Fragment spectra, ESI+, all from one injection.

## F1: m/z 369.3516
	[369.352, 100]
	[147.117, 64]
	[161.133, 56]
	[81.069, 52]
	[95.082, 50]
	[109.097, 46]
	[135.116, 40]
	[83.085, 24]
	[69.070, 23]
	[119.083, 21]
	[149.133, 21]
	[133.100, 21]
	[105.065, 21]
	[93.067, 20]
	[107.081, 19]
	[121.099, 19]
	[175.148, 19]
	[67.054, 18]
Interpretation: Ion formula C27H45+; adduct and structure open. (p = 1.00). Observed at 1193 s.
Fragment ions: 369.352 precursor; 175.148 C13H19+; 161.133 C12H17+; 149.133 C11H17+; 147.117 C11H15+; 135.116 C10H15+; 133.100 C10H13+; 83.085 C6H11+; 81.069 C6H9+; 69.070 C5H9+; 67.054 C5H7+
Ranked candidates: Cholestan-3-One, CC(C)CCCC(C)C1CCC2C3CCC4CC(=O)CCC4(C)C3CCC12C as [M+H-H2O]+, p=0.18; 5-beta-cholestan-3-beta,6-beta-diol, CC(C)CCCC(C)C1CCC2C3CC(O)C4CC(O)CCC4(C)C3CCC12C as [M+H-2H2O]+, p=0.07; 5beta-cholestane-3alpha,7alpha-diol, CC(C)CCCC(C)C1CCC2C3C(O)CC4CC(O)CCC4(C)C3CCC12C as [M+H-2H2O]+, p=0.06; 5alpha-Hydroxycholesterol, CC(C)CCCC(C)C1CCC2C3CCC4(O)CC(O)CCC4(C)C3CCC12C as [M+H-2H2O]+, p=0.06; CC(C)CCCC(C)C1CCC2C3CCC4CC(O)CC(O)C4(C)C3CCC12C as [M+H-2H2O]+, p=0.05; none of these, p=0.58

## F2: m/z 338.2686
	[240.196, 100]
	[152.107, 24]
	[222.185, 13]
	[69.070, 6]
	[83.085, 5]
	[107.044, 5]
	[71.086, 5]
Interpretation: Ion formula C20H36NO3+; adduct and structure open. (p = 0.97). Observed at 1182 s.
Fragment ions: 240.196 C14H26NO2+ (C6H10O lost); 222.185 C14H24NO+; 152.107 C9H14NO+; 83.085 C6H11+; 71.086 C5H11+; 69.070 C5H9+

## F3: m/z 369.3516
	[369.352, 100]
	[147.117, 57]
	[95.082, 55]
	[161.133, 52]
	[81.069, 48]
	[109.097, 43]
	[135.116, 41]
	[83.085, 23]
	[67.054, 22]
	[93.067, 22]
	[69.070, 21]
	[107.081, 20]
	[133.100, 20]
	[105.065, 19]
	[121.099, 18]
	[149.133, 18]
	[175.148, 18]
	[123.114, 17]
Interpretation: Ion formula C27H45+; adduct and structure open. (p = 1.00). Observed at 1222 s.
Fragment ions: 369.352 precursor; 175.148 C13H19+; 161.133 C12H17+; 149.133 C11H17+; 147.117 C11H15+; 135.116 C10H15+; 133.100 C10H13+; 83.085 C6H11+; 81.069 C6H9+; 69.070 C5H9+; 67.054 C5H7+
Ranked candidates: Cholestan-3-One, CC(C)CCCC(C)C1CCC2C3CCC4CC(=O)CCC4(C)C3CCC12C as [M+H-H2O]+, p=0.18; 5-beta-cholestan-3-beta,6-beta-diol, CC(C)CCCC(C)C1CCC2C3CC(O)C4CC(O)CCC4(C)C3CCC12C as [M+H-2H2O]+, p=0.07; 5beta-cholestane-3alpha,7alpha-diol, CC(C)CCCC(C)C1CCC2C3C(O)CC4CC(O)CCC4(C)C3CCC12C as [M+H-2H2O]+, p=0.06; 5alpha-Hydroxycholesterol, CC(C)CCCC(C)C1CCC2C3CCC4(O)CC(O)CCC4(C)C3CCC12C as [M+H-2H2O]+, p=0.06; CC(C)CCCC(C)C1CCC2C3CCC4CC(O)CC(O)C4(C)C3CCC12C as [M+H-2H2O]+, p=0.05; none of these, p=0.58

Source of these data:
Organism or sample type: Caenorhabditis elegans
Mass spectrometer: Q Exactive HF
Sample: method: positive ion mode; material: spent medium (exo-metabolome); genotype: cest-33 mutant
Title: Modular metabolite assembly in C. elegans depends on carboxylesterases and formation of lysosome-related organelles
Keywords: metabolomics, C. elegans, carboxylesterase, biosynthesis, Lysosome related organelles, Gut granules
